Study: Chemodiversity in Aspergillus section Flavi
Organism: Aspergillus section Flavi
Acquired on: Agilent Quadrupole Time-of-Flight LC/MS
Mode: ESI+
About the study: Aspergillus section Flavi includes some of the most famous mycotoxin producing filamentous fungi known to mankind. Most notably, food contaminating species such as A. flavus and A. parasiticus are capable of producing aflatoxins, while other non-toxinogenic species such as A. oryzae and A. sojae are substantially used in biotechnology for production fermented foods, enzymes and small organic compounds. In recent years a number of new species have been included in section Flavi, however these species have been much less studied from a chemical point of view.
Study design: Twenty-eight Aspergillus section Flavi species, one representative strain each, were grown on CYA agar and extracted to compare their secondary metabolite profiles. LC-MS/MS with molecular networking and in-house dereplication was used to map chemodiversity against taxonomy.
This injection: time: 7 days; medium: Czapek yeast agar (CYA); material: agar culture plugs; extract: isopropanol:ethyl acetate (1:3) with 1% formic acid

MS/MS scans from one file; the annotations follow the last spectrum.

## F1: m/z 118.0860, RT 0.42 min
58.065[97] C3H8N+,59.073[100],118.086[36] C5H12NO2+ precursor
## F2: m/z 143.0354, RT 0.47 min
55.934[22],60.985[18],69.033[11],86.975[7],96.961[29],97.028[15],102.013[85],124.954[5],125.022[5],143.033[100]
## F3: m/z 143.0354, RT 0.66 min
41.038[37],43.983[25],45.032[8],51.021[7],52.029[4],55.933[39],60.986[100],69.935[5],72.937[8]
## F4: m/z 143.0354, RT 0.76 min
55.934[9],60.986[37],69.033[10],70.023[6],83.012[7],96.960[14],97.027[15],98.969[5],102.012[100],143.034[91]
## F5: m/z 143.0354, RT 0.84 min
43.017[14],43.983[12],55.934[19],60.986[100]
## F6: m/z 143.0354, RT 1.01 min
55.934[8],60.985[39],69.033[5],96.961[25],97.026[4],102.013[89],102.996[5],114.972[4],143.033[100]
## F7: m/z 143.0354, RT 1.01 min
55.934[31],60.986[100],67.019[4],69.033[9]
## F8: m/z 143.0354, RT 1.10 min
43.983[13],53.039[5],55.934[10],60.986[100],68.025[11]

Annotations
F1 (118.0860): The ion is C5H12NO2+. Class: Carboxylic acids and derivatives.
F2 (143.0354): No annotation.
F3 (143.0354): No annotation.
F4 (143.0354): Not annotated.
F5 (143.0354): Unassigned.
F6 (143.0354): Not annotated.
F7 (143.0354): Not annotated.
F8 (143.0354): Unassigned.
